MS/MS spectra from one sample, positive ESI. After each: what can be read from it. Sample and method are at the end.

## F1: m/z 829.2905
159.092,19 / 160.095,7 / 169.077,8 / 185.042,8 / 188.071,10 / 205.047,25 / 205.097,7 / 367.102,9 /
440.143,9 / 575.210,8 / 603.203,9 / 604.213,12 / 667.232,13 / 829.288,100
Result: Unknown. It comes off at 1.8 min.

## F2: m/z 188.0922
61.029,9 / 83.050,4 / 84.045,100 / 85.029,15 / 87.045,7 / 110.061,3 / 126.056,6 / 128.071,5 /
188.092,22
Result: Ion formula C8H14NO4+; adduct and structure open. Class: Organooxygen compounds. It comes off at 2.2 min.
Fragment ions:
61.029 C2H5O2+
84.045 C4H6NO+
85.029 C4H5O2+
87.045 C4H7O2+
126.056 C6H8NO2+ loss of C2H6O2
128.071 C6H10NO2+ loss of C2H4O2
188.092 C8H14NO4+ (precursor)

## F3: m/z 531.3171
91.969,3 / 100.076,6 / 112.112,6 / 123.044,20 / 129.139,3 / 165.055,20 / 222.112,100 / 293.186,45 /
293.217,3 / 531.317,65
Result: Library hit: Kukoamine A; C28H42N4O6; [M+H]+; c1(CCC(=O)NCCCNCCCCNCCCNC(=O)CCc2ccc(O)c(O)c2)ccc(O)c(O)c1. Alternative with the same formula: Kukoamine B (NCCCN(CCCCNCCCNC(=O)CCc1ccc(O)c(O)c1)C(=O)CCc1ccc(O)c(O)c1). (Phenols). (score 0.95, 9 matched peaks). It comes off at 1.6 min.
Fragment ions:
100.076 C5H10NO+
112.112 C7H14N+
123.044 C7H7O2+
129.139 C7H17N2+
165.055 C9H9O3+
222.112 C12H16NO3+
293.186 C16H25N2O3+
531.317 C28H43N4O6+ (precursor)

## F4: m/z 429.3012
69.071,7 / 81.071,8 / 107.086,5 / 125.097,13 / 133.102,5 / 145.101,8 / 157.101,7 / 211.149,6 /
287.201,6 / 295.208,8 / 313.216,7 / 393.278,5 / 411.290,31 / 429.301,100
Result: Ion formula C27H41O4+; adduct and structure open. It comes off at 2.1 min.
Fragment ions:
69.071 C5H9+
81.071 C6H9+
107.086 C8H11+
125.097 C8H13O+
133.102 C10H13+
145.101 C11H13+
157.101 C12H13+
211.149 C16H19+
287.201 C19H27O2+
295.208 C21H27O+
313.216 C21H29O2+
393.278 C27H37O2+ loss of 2 H2O
411.290 C27H39O3+ loss of H2O
429.301 C27H41O4+ (precursor)

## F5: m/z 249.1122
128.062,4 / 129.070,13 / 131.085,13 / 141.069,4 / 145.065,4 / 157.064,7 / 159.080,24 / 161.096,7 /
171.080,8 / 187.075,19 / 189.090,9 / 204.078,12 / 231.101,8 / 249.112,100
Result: Ion formula C14H17O4+; adduct and structure open. It comes off at 1.5 min.
Fragment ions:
128.062 C10H8+•
129.070 C10H9+
131.085 C10H11+
141.069 C11H9+
145.065 C10H9O+
157.064 C11H9O+ loss of C3H8O3
159.080 C11H11O+ loss of C3H6O3
161.096 C11H13O+ loss of C3H4O3
171.080 C12H11O+ loss of C2H6O3
187.075 C12H11O2+ loss of C2H6O2
204.078 C12H12O3+•
231.101 C14H15O3+ loss of H2O
249.112 C14H17O4+ (precursor)

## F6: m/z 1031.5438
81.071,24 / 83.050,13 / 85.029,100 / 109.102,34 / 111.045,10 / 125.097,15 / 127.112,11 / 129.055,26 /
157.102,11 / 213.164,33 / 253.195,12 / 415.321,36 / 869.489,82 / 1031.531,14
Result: Protodioscin, CC(CCC1(O)OC2CC3C4CC=C5CC(OC6OC(CO)C(OC7OC(C)C(O)C(O)C7O)C(O)C6OC6OC(C)C(O)C(O)C6O)CCC5(C)C4CCC3(C)C2C1C)COC1OC(CO)C(O)C(O)C1O or a close isomer (C51H84O22, [M+H-H2O]+). Class: Steroids and steroid derivatives. It comes off at 2.3 min.
Fragment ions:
81.071 C6H9+
83.050 C5H7O+
85.029 C4H5O2+
109.102 C8H13+
111.045 C6H7O2+
125.097 C8H13O+
127.112 C8H15O+
129.055 C6H9O3+
157.102 C12H13+
213.164 C16H21+
253.195 C19H25+
415.321 C27H43O3+
869.489 C45H73O16+

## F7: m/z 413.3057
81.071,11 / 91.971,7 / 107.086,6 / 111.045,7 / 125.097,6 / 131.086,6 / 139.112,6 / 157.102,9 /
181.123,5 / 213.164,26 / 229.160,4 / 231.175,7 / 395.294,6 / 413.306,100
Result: Ion formula C27H41O3+; adduct and structure open. Class: Steroids and steroid derivatives. It comes off at 2.2 min.
Fragment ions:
81.071 C6H9+
107.086 C8H11+
111.045 C6H7O2+
125.097 C8H13O+
131.086 C10H11+
139.112 C9H15O+
157.102 C12H13+
181.123 C11H17O2+
213.164 C16H21+
229.160 C16H21O+
231.175 C16H23O+
395.294 C27H39O2+ loss of H2O
413.306 C27H41O3+ (precursor)

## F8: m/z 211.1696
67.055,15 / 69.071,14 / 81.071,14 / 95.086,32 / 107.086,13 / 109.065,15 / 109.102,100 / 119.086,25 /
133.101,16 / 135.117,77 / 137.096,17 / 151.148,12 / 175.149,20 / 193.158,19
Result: Ion formula C13H23O2+; adduct and structure open. It comes off at 1.8 min.
Fragment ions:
67.055 C5H7+
69.071 C5H9+
81.071 C6H9+
95.086 C7H11+
107.086 C8H11+
109.065 C7H9O+
109.102 C8H13+
133.101 C10H13+ loss of C3H10O2
135.117 C10H15+ loss of C3H8O2
137.096 C9H13O+ loss of C4H10O
151.148 C11H19+ loss of C2H4O2
175.149 C13H19+ loss of 2 H2O
193.158 C13H21O+ loss of H2O

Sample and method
Organism or sample type: Solanum tuberosum
Acquired on: Orbitrap
Extract: methanol with 1% acetic acid
Material: tuber skin (periderm)
